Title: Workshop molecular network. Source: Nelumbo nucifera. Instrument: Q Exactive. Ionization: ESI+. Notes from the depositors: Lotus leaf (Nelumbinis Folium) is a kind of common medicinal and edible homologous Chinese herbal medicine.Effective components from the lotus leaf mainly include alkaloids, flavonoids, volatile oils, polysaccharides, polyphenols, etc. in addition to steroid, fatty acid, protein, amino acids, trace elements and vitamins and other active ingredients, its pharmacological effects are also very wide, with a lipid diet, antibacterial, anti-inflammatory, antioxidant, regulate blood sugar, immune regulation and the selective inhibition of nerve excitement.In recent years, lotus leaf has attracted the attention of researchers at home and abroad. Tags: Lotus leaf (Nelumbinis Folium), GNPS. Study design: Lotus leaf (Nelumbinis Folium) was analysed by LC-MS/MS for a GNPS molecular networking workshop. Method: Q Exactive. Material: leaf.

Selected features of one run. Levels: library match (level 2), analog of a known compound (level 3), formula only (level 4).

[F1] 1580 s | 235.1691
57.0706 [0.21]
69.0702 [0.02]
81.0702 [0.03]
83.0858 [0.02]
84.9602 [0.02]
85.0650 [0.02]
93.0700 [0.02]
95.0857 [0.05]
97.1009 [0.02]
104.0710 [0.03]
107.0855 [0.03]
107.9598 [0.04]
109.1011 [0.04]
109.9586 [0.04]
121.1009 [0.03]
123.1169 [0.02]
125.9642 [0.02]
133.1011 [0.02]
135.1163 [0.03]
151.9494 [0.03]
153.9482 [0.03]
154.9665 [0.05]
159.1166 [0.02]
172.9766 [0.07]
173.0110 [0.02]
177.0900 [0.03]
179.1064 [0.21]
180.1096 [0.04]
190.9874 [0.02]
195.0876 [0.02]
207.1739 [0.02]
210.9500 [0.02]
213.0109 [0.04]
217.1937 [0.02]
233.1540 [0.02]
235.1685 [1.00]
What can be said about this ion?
The ion is C15H23O2+. Confidence 1.00.
Structure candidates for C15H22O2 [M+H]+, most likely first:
3,5-Ditert-butyl-4-hydroxybenzaldehyde, CC(C)(C)c1cc(C=O)cc(C(C)(C)C)c1O 0.34
other 0.66
Peak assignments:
57.0706 C4H9+
69.0702 C5H9+
81.0702 C6H9+
83.0858 C6H11+
85.0650 C5H9O+
93.0700 C7H9+
95.0857 C7H11+
97.1009 C7H13+
107.0855 C8H11+
109.1011 C8H13+
121.1009 C9H13+
123.1169 C9H15+
133.1011 C10H13+
135.1163 C10H15+
159.1166 C12H15+
179.1064 C11H15O2+
207.1739 C14H23O+
235.1685 precursor

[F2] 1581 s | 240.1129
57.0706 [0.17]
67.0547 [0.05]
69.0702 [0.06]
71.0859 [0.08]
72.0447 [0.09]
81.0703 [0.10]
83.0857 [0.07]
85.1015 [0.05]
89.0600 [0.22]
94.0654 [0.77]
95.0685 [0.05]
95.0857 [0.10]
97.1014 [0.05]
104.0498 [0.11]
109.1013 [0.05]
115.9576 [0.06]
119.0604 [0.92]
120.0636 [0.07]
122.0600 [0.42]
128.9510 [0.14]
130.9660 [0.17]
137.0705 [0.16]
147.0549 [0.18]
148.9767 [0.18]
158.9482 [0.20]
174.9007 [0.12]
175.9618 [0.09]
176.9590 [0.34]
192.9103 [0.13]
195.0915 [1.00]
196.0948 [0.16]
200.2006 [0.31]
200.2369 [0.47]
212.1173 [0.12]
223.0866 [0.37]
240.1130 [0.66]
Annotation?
C14H14N3O+; most likely C14H13N3O as [M+H]+. No structure assigned. Confidence 0.95.
Peak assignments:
57.0706 C4H9+
67.0547 C5H7+
69.0702 C5H9+
72.0447 C3H6NO+
81.0703 C6H9+
94.0654 C6H8N+
104.0498 C7H6N+
119.0604 C7H7N2+
122.0600 C7H8NO+
137.0705 C7H9N2O+
147.0549 C8H7N2O+
195.0915 C13H11N2+
223.0866 C14H11N2O+
240.1130 precursor

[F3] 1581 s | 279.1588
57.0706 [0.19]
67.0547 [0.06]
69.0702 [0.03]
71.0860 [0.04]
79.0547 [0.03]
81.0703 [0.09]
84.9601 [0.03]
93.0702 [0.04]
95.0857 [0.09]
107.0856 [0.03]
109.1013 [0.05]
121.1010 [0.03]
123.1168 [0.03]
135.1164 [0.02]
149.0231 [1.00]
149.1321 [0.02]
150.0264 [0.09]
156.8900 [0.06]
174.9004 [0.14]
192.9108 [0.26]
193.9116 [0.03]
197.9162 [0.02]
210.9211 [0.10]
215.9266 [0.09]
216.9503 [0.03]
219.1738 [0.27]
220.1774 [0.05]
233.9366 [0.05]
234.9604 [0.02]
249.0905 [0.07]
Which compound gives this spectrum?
C16H23O4+; most likely C16H22O4 as [M+H]+. No structure assigned. Confidence 0.98.
Structure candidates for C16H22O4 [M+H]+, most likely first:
Dibutyl phthalate, CCCCOC(=O)c1ccccc1C(=O)OCCCC 0.18
Diisobutyl phthalate, CC(C)COC(=O)c1ccccc1C(=O)OCC(C)C 0.06
MEHP, CCCCC(CC)COC(=O)c1ccccc1C(=O)O 0.03
other 0.73
Peak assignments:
57.0706 C4H9+
67.0547 C5H7+
81.0703 C6H9+
93.0702 C7H9+
95.0857 C7H11+
109.1013 C8H13+
149.0231 C8H5O3+

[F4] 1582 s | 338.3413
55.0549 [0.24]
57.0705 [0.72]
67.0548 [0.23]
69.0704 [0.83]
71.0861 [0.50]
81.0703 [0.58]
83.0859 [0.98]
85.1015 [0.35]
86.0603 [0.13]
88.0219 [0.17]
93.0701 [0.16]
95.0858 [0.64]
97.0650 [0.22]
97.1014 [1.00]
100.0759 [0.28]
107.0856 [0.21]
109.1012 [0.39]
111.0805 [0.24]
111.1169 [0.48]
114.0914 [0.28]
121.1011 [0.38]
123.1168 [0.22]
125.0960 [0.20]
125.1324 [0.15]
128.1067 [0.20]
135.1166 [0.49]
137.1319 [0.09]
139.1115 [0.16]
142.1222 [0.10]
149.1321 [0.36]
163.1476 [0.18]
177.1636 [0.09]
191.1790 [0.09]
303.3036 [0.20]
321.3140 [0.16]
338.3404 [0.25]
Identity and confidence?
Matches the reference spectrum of FA 22:1 amide: C22H43NO, ion [M+H]+.
Peak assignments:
55.0549 C4H7+
57.0705 C4H9+
67.0548 C5H7+
69.0704 C5H9+
71.0861 C5H11+
81.0703 C6H9+
83.0859 C6H11+
85.1015 C6H13+
86.0603 C4H8NO+
93.0701 C7H9+
95.0858 C7H11+
97.0650 C6H9O+
97.1014 C7H13+
100.0759 C5H10NO+
107.0856 C8H11+
109.1012 C8H13+
111.0805 C7H11O+
111.1169 C8H15+
114.0914 C6H12NO+
121.1011 C9H13+
123.1168 C9H15+
125.0960 C8H13O+
125.1324 C9H17+
128.1067 C7H14NO+
135.1166 C10H15+
137.1319 C10H17+
139.1115 C9H15O+
142.1222 C8H16NO+
149.1321 C11H17+
163.1476 C12H19+
177.1636 C13H21+
338.3404 precursor

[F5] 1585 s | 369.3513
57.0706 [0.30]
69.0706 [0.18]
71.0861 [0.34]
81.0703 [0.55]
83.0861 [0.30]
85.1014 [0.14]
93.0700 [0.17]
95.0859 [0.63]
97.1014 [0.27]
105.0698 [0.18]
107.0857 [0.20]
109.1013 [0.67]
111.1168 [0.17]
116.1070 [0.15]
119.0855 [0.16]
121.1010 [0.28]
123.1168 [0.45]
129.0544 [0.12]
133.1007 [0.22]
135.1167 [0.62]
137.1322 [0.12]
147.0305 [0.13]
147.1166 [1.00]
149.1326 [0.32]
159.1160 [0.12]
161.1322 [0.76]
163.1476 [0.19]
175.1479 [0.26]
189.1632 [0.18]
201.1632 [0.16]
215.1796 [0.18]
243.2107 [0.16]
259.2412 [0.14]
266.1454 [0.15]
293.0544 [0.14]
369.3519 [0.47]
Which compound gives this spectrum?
The ion is C27H45+. Confidence 1.00.
Structure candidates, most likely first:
Cholestan-3-One, CC(C)CCCC(C)C1CCC2C3CCC4CC(=O)CCC4(C)C3CCC12C as [M+H-H2O]+ 0.18
5-beta-cholestan-3-beta,6-beta-diol, CC(C)CCCC(C)C1CCC2C3CC(O)C4CC(O)CCC4(C)C3CCC12C as [M+H-2H2O]+ 0.07
5beta-cholestane-3alpha,7alpha-diol, CC(C)CCCC(C)C1CCC2C3C(O)CC4CC(O)CCC4(C)C3CCC12C as [M+H-2H2O]+ 0.06
5alpha-Hydroxycholesterol, CC(C)CCCC(C)C1CCC2C3CCC4(O)CC(O)CCC4(C)C3CCC12C as [M+H-2H2O]+ 0.06
CC(C)CCCC(C)C1CCC2C3CCC4CC(O)CC(O)C4(C)C3CCC12C as [M+H-2H2O]+ 0.05
other 0.58
Peak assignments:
57.0706 C4H9+
69.0706 C5H9+
71.0861 C5H11+
81.0703 C6H9+
83.0861 C6H11+
85.1014 C6H13+
93.0700 C7H9+
95.0859 C7H11+
97.1014 C7H13+
105.0698 C8H9+
107.0857 C8H11+
109.1013 C8H13+
111.1168 C8H15+
119.0855 C9H11+
121.1010 C9H13+
123.1168 C9H15+
133.1007 C10H13+
135.1167 C10H15+
137.1322 C10H17+
147.1166 C11H15+
149.1326 C11H17+
161.1322 C12H17+
163.1476 C12H19+
175.1479 C13H19+
189.1632 C14H21+
201.1632 C15H21+
215.1796 C16H23+
243.2107 C18H27+
369.3519 precursor

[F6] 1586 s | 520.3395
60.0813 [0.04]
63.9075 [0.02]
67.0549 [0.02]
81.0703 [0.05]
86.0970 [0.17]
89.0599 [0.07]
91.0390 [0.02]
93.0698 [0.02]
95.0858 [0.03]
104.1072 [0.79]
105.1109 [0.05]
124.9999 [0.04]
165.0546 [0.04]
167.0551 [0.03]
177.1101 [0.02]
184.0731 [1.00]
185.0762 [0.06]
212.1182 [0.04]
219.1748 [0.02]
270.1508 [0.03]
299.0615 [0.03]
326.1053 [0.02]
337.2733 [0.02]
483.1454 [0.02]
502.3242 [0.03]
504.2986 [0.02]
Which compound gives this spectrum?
[M+H]+ of LPC 18:2, C26H50NO7P (rule-based lipid annotation).
Peak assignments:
81.0703 C6H9+
86.0970 C5H12N+
104.1072 C5H14NO+
124.9999 C2H6O4P+
184.0731 C5H15NO4P+

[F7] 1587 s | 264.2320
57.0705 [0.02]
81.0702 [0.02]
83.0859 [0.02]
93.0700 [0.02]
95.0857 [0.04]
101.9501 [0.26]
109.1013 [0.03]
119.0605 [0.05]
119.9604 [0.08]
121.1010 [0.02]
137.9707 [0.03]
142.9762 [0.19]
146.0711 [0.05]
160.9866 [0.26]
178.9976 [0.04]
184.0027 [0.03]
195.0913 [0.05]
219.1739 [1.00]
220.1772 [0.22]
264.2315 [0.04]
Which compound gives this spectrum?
The ion is C17H30NO+. Confidence 0.92.
Peak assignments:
95.0857 C7H11+
219.1739 C15H23O+
264.2315 precursor

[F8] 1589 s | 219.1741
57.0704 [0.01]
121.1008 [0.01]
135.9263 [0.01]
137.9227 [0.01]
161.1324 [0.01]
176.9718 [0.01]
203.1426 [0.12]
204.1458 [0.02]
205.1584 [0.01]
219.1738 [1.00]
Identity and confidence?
The ion is C15H23O+. Possibly formed in the source. Confidence 1.00.
Peak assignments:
57.0704 C4H9+
121.1008 C9H13+
161.1324 C12H17+
203.1426 C14H19O+
205.1584 C14H21O+
219.1738 precursor

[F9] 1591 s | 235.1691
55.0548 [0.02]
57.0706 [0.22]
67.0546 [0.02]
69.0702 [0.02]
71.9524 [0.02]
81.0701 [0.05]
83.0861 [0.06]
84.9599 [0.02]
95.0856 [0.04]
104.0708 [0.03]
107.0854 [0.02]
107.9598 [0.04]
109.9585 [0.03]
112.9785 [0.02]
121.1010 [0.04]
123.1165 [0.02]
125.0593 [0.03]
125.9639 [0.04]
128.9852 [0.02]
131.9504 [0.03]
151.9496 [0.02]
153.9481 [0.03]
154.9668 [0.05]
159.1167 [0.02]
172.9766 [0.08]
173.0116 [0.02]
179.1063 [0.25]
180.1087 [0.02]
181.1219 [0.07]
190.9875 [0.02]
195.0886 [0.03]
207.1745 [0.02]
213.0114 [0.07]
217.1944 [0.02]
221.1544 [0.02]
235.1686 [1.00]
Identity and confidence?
The ion is C15H23O2+. Confidence 1.00.
Peak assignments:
55.0548 C4H7+
57.0706 C4H9+
67.0546 C5H7+
69.0702 C5H9+
81.0701 C6H9+
83.0861 C6H11+
95.0856 C7H11+
107.0854 C8H11+
121.1010 C9H13+
123.1165 C9H15+
125.0593 C7H9O2+
159.1167 C12H15+
179.1063 C11H15O2+
181.1219 C11H17O2+
207.1745 C14H23O+
221.1544 C14H21O2+
235.1686 precursor

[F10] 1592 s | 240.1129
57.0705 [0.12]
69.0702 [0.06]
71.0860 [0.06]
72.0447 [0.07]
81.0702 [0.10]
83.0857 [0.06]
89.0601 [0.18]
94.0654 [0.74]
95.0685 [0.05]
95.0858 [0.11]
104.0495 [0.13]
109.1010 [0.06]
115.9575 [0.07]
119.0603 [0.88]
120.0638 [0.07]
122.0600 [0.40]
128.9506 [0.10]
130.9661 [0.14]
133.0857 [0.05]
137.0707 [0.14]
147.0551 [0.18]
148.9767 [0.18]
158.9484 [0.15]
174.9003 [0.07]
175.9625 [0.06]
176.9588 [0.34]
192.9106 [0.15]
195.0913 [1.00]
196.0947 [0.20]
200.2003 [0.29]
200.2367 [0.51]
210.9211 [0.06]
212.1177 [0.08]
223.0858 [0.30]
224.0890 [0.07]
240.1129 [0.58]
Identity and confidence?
C14H14N3O+; most likely C14H13N3O as [M+H]+. No structure assigned. Confidence 0.95.
Peak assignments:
57.0705 C4H9+
69.0702 C5H9+
72.0447 C3H6NO+
81.0702 C6H9+
94.0654 C6H8N+
104.0495 C7H6N+
119.0603 C7H7N2+
122.0600 C7H8NO+
137.0707 C7H9N2O+
147.0551 C8H7N2O+
195.0913 C13H11N2+
212.1177 C13H14N3+
223.0858 C14H11N2O+
240.1129 precursor

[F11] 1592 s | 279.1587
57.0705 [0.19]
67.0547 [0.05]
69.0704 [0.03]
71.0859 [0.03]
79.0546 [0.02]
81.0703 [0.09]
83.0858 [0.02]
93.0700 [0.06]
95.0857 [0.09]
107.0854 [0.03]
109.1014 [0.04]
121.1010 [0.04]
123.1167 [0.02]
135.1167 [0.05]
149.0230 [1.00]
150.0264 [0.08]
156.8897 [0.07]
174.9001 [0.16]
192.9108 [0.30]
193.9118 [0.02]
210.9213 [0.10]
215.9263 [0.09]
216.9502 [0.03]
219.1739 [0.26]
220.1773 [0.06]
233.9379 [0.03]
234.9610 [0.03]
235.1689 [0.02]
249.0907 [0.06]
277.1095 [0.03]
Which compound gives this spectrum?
C16H23O4+; most likely C16H22O4 as [M+H]+. No structure assigned. Confidence 0.98.
Structure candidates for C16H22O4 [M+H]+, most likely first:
Dibutyl phthalate, CCCCOC(=O)c1ccccc1C(=O)OCCCC 0.18
Diisobutyl phthalate, CC(C)COC(=O)c1ccccc1C(=O)OCC(C)C 0.06
MEHP, CCCCC(CC)COC(=O)c1ccccc1C(=O)O 0.03
other 0.73
Peak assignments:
57.0705 C4H9+
67.0547 C5H7+
81.0703 C6H9+
93.0700 C7H9+
95.0857 C7H11+
109.1014 C8H13+
135.1167 C10H15+
149.0230 C8H5O3+

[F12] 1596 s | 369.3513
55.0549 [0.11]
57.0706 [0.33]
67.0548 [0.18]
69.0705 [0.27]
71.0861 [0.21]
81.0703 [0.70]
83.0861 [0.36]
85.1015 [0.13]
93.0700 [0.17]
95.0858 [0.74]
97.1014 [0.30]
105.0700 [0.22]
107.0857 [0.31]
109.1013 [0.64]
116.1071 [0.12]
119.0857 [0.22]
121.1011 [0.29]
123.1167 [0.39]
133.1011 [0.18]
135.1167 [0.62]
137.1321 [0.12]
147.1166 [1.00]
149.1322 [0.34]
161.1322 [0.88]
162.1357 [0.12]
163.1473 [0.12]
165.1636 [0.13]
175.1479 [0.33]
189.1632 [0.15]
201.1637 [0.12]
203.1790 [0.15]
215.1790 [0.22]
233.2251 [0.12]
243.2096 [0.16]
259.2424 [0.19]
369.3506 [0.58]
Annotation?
The ion is C27H45+. Confidence 1.00.
Peak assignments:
55.0549 C4H7+
57.0706 C4H9+
67.0548 C5H7+
69.0705 C5H9+
71.0861 C5H11+
81.0703 C6H9+
83.0861 C6H11+
85.1015 C6H13+
93.0700 C7H9+
95.0858 C7H11+
97.1014 C7H13+
105.0700 C8H9+
107.0857 C8H11+
109.1013 C8H13+
119.0857 C9H11+
121.1011 C9H13+
123.1167 C9H15+
133.1011 C10H13+
135.1167 C10H15+
137.1321 C10H17+
147.1166 C11H15+
149.1322 C11H17+
161.1322 C12H17+
163.1473 C12H19+
165.1636 C12H21+
175.1479 C13H19+
189.1632 C14H21+
201.1637 C15H21+
203.1790 C15H23+
215.1790 C16H23+
259.2424 C19H31+
369.3506 precursor

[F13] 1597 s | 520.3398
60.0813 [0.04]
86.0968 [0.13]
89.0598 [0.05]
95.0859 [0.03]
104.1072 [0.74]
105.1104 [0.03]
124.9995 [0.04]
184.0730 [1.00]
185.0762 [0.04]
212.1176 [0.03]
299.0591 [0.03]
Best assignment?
lysophosphatidylcholine; LPC 18:2; C26H50NO7P; [M+H]+.
Peak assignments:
86.0968 C5H12N+
104.1072 C5H14NO+
124.9995 C2H6O4P+
184.0730 C5H15NO4P+

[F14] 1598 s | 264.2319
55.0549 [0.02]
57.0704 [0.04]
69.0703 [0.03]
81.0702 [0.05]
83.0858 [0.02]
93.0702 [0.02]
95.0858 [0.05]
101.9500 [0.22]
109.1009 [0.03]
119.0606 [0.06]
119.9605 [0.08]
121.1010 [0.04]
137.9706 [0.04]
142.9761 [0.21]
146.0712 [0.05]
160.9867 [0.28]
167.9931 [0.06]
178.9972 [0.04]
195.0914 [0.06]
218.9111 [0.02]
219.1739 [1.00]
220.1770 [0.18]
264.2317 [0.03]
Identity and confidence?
The ion is C17H30NO+. Likely class: Benzene and substituted derivatives. Confidence 0.92.
Peak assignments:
81.0702 C6H9+
95.0858 C7H11+
219.1739 C15H23O+
264.2317 precursor

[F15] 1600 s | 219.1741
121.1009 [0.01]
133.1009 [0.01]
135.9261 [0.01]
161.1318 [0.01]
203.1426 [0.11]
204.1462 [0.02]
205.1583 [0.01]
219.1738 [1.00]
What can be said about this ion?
C15H23O+; most likely C15H22O as [M+H]+. No structure assigned. Confidence 0.93.
Structure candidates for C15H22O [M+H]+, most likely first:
3,5-Di-tert-butylbenzaldehyde, CC(C)(C)c1cc(C=O)cc(C(C)(C)C)c1 0.16
other 0.84
Peak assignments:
121.1009 C9H13+
133.1009 C10H13+
161.1318 C12H17+
203.1426 C14H19O+
205.1583 C14H21O+
219.1738 precursor

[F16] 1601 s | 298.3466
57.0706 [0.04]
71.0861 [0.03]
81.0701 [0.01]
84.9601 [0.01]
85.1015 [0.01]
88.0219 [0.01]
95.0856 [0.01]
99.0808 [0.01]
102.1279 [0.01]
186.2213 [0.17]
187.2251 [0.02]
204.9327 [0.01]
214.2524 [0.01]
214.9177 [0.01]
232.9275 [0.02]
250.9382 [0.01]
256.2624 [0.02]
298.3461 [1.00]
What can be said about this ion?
The ion is C20H44N+. Confidence 1.00.
Peak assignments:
57.0706 C4H9+
71.0861 C5H11+
102.1279 C6H16N+
186.2213 C12H28N+
298.3461 precursor

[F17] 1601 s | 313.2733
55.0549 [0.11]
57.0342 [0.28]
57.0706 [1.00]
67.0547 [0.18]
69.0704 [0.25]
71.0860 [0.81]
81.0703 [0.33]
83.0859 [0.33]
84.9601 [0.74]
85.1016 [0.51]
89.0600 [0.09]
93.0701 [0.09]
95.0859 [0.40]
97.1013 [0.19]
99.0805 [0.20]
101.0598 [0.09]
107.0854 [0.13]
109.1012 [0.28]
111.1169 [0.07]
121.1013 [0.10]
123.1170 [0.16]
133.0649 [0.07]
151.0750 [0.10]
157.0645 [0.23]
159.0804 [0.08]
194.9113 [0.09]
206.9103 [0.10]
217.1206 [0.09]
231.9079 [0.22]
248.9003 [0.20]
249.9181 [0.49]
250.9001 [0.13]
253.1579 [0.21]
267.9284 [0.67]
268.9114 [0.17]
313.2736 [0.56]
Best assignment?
The ion is C19H37O3+. Confidence 1.00.
Peak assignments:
55.0549 C4H7+
57.0342 C3H5O+
57.0706 C4H9+
67.0547 C5H7+
69.0704 C5H9+
71.0860 C5H11+
81.0703 C6H9+
83.0859 C6H11+
85.1016 C6H13+
93.0701 C7H9+
95.0859 C7H11+
97.1013 C7H13+
99.0805 C6H11O+
101.0598 C5H9O2+
107.0854 C8H11+
109.1012 C8H13+
111.1169 C8H15+
121.1013 C9H13+
123.1170 C9H15+
313.2736 precursor

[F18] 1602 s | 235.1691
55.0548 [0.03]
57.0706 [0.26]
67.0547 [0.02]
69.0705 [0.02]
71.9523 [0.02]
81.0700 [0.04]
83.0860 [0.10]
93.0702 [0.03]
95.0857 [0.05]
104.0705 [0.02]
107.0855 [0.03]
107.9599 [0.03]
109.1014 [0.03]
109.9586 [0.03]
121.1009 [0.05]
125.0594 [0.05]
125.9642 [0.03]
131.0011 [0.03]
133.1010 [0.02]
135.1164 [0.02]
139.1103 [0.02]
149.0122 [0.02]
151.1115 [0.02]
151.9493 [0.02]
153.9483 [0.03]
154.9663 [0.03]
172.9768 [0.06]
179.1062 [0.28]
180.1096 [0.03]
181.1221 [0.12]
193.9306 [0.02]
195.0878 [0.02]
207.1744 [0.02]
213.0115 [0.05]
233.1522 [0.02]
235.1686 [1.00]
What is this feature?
The ion is C15H23O2+. Confidence 1.00.
Structure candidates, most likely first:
3,5-Ditert-butyl-4-hydroxybenzaldehyde, CC(C)(C)c1cc(C=O)cc(C(C)(C)C)c1O as [M+H]+ 0.25
CC1(OO)C=C(C(C)(C)C)C(=O)C(C(C)(C)C)=C1 as [M+H-H2O]+ 0.04
other 0.71
Peak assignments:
55.0548 C4H7+
57.0706 C4H9+
67.0547 C5H7+
69.0705 C5H9+
81.0700 C6H9+
83.0860 C6H11+
93.0702 C7H9+
95.0857 C7H11+
107.0855 C8H11+
109.1014 C8H13+
121.1009 C9H13+
125.0594 C7H9O2+
133.1010 C10H13+
135.1164 C10H15+
151.1115 C10H15O+
179.1062 C11H15O2+
181.1221 C11H17O2+
207.1744 C14H23O+
235.1686 precursor
